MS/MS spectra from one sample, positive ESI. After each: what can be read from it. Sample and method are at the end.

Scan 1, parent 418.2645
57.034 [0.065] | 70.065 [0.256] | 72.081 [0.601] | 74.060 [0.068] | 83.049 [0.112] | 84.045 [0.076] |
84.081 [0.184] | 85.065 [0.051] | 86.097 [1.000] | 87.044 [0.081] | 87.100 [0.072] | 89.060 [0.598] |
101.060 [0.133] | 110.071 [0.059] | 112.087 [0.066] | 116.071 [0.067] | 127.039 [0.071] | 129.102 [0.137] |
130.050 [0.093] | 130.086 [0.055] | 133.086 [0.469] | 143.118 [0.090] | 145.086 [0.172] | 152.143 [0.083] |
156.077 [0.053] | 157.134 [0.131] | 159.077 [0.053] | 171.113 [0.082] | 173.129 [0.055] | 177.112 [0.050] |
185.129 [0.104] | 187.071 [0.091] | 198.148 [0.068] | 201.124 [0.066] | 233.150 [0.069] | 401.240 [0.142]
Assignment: The ion is C17H40NO10+. (p = 0.99). Eluted at 104 s.
Peak assignments: 401.240 = C17H37O10+; 198.148 = C11H20NO2+; 177.112 = C8H17O4+; 152.143 = C10H18N+; 145.086 = C7H13O3+; 133.086 = C6H13O3+; 127.039 = C6H7O3+; 101.060 = C5H9O2+; 89.060 = C4H9O2+; 87.044 = C4H7O2+; 85.065 = C5H9O+; 83.049 = C5H7O+; 57.034 = C3H5O+

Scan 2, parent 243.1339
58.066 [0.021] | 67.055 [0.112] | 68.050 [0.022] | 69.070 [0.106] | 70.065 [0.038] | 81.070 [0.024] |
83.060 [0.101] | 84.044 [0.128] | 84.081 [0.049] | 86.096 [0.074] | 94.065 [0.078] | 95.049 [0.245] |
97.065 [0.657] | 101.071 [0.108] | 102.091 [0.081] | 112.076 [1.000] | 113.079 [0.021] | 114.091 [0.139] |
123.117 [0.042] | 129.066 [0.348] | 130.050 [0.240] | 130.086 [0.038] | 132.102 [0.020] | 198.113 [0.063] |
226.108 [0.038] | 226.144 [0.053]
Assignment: C11H19N2O4+; most likely C11H18N2O4 as [M+H]+. No structure assigned. Class: Carboxylic acids and derivatives. (p = 0.91). Eluted at 104 s.
Peak assignments: 198.113 = C10H16NO3+; 130.050 = C5H8NO3+; 129.066 = C5H9N2O2+; 123.117 = C9H15+; 114.091 = C6H12NO+; 112.076 = C6H10NO+; 102.091 = C5H12NO+; 101.071 = C4H9N2O+; 97.065 = C6H9O+; 95.049 = C6H7O+; 94.065 = C6H8N+; 86.096 = C5H12N+; 84.081 = C5H10N+; 84.044 = C4H6NO+; 83.060 = C4H7N2+; 69.070 = C5H9+; 67.055 = C5H7+
Possible structures for C11H18N2O4 [M+H]+ (probability): 5-amino-2-(hex-2-enoylamino)-5-oxopentanoic acid, CCCC=CC(=O)NC(CCC(N)=O)C(=O)O (in silico) (10%); other (90%)

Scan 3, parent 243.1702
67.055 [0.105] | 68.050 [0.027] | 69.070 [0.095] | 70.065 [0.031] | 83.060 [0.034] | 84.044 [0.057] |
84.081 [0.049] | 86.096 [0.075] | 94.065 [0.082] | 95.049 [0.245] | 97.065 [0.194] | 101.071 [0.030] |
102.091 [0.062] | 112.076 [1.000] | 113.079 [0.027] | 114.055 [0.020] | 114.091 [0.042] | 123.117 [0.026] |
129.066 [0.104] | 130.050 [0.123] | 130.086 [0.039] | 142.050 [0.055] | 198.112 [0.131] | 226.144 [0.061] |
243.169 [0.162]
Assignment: C12H23N2O3+; most likely C12H22N2O3 as [M+H]+. No structure assigned. Class: Carboxylic acids and derivatives. (p = 0.96). Eluted at 105 s.
Peak assignments: 243.169 = precursor; 226.144 = C12H20NO3+; 198.112 = C10H16NO3+; 142.050 = C6H8NO3+; 130.050 = C5H8NO3+; 129.066 = C5H9N2O2+; 114.091 = C6H12NO+; 112.076 = C6H10NO+; 102.091 = C5H12NO+; 97.065 = C6H9O+; 95.049 = C6H7O+; 94.065 = C6H8N+; 86.096 = C5H12N+; 84.081 = C5H10N+; 84.044 = C4H6NO+; 69.070 = C5H9+; 67.055 = C5H7+

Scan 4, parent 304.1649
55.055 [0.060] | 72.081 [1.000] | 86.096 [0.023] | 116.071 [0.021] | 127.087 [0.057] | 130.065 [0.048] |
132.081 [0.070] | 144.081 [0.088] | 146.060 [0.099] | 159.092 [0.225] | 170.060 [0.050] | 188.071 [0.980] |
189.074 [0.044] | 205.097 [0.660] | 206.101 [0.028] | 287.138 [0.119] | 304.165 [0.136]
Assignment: Putatively Val-trp (C16H21N3O3, [M+H]+): c1ccc2[nH]cc(CC(NC(=O)C(N)C(C)C)C(=O)O)c2c1. Eluted at 106 s.
Peak assignments: 304.165 = precursor; 287.138 = C16H19N2O3+; 205.097 = C11H13N2O2+; 188.071 = C11H10NO2+; 170.060 = C11H8NO+; 159.092 = C10H11N2+ tryptophan immonium; 146.060 = C9H8NO+; 144.081 = C10H10N+; 132.081 = C9H10N+; 130.065 = C9H8N+ indolylmethyl (quinolinium); 127.087 = C6H11N2O+; 116.071 = C5H10NO2+; 86.096 = C5H12N+; 72.081 = C4H10N+ valine immonium; 55.055 = C4H7+

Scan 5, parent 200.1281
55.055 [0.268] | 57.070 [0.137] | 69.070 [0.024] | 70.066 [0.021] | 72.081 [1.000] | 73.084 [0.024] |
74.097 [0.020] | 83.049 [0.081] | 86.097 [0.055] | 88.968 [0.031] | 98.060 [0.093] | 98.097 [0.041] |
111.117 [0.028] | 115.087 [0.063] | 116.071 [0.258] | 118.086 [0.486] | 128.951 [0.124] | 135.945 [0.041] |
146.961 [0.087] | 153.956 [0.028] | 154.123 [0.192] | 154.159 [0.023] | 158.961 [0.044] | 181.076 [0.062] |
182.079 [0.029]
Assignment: The ion is C10H18NO3+. (p = 1.00). Eluted at 107 s.
Peak assignments: 154.123 = C9H16NO+; 118.086 = C5H12NO2+; 116.071 = C5H10NO2+; 98.097 = C6H12N+; 98.060 = C5H8NO+; 86.097 = C5H12N+; 83.049 = C5H7O+; 72.081 = C4H10N+; 57.070 = C4H9+; 55.055 = C4H7+

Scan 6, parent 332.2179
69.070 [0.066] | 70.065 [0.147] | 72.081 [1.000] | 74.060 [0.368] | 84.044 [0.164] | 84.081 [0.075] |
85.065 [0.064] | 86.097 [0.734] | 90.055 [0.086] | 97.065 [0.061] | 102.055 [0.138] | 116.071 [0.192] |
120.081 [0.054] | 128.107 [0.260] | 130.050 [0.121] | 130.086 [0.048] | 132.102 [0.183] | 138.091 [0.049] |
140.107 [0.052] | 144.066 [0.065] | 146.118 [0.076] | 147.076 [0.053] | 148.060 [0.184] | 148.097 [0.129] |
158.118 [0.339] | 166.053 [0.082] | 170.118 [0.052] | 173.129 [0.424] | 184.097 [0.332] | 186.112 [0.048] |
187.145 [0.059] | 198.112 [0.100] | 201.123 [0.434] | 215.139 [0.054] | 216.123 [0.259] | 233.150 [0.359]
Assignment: C15H30N3O5+; most likely C15H29N3O5 as [M+H]+. No structure assigned. (p = 0.94). Eluted at 107 s.
Peak assignments: 233.150 = C10H21N2O4+; 216.123 = C10H18NO4+; 215.139 = C10H19N2O3+; 201.123 = C9H17N2O3+; 198.112 = C10H16NO3+; 187.145 = C9H19N2O2+; 186.112 = C9H16NO3+; 184.097 = C9H14NO3+; 173.129 = C8H17N2O2+; 170.118 = C9H16NO2+; 158.118 = C8H16NO2+; 148.097 = C6H14NO3+; 148.060 = C5H10NO4+; 147.076 = C5H11N2O3+; 146.118 = C7H16NO2+; 144.066 = C6H10NO3+; 140.107 = C8H14NO+; 138.091 = C8H12NO+; 132.102 = C6H14NO2+; 130.086 = C6H12NO2+; 130.050 = C5H8NO3+; 128.107 = C7H14NO+; 120.081 = C8H10N+; 116.071 = C5H10NO2+; 102.055 = C4H8NO2+; 97.065 = C6H9O+; 90.055 = C3H8NO2+; 86.097 = C5H12N+; 85.065 = C5H9O+; 84.081 = C5H10N+; 84.044 = C4H6NO+; 74.060 = C3H8NO+; 72.081 = C4H10N+; 70.065 = C4H8N+; 69.070 = C5H9+
Possible structures for C15H29N3O5 [M+H]+ (probability): Val-Thr-Leu, CC(C)CC(NC(=O)C(NC(=O)C(N)C(C)C)C(C)O)C(=O)O (12%); Val-Thr-Ile, CCC(C)C(NC(=O)C(NC(=O)C(N)C(C)C)C(C)O)C(=O)O (5%); other (83%)

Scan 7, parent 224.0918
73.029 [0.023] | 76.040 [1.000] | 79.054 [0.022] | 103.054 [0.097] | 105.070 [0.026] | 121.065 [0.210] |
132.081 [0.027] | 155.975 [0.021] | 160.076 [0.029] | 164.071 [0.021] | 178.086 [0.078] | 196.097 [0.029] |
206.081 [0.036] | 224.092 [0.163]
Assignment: C11H14NO4+; most likely C11H13NO4 as [M+H]+. No structure assigned. Class: Carboxylic acids and derivatives. (p = 0.99). Eluted at 108 s.
Peak assignments: 224.092 = precursor; 178.086 = C10H12NO2+; 121.065 = C8H9O+; 103.054 = C8H7+; 76.040 = C2H6NO2+
Possible structures for C11H13NO4 [M+H]+ (probability): O=C(O)CNC(=O)C(O)Cc1ccccc1 (in silico) (18%); other (82%)

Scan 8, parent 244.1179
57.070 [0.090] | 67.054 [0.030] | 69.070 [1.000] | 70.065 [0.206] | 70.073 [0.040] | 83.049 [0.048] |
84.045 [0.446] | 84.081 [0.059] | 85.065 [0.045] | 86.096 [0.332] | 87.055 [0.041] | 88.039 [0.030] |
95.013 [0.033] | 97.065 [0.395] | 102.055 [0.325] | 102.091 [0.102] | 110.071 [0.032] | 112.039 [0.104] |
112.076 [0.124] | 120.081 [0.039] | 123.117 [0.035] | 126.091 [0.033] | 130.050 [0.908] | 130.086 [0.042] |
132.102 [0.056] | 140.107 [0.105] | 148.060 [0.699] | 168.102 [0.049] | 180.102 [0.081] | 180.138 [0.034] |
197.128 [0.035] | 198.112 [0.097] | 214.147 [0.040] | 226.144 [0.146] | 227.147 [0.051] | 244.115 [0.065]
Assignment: C11H18NO5+; most likely C11H17NO5 as [M+H]+. No structure assigned. Class: Carboxylic acids and derivatives. (p = 0.89). Eluted at 110 s.
Peak assignments: 244.115 = precursor; 198.112 = C10H16NO3+; 180.102 = C10H14NO2+; 168.102 = C9H14NO2+; 148.060 = C5H10NO4+; 140.107 = C8H14NO+; 132.102 = C6H14NO2+; 130.086 = C6H12NO2+; 130.050 = C5H8NO3+; 112.076 = C6H10NO+; 112.039 = C5H6NO2+; 102.091 = C5H12NO+; 102.055 = C4H8NO2+; 97.065 = C6H9O+; 86.096 = C5H12N+; 85.065 = C5H9O+; 84.081 = C5H10N+; 84.045 = C4H6NO+; 83.049 = C5H7O+; 70.065 = C4H8N+; 69.070 = C5H9+; 57.070 = C4H9+

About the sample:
Source given for the study: environmental samples
MS platform: Q Exactive
Preparation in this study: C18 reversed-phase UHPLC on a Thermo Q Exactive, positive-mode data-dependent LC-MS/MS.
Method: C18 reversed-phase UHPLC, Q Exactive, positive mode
Title: EMP 500 Metabolomics
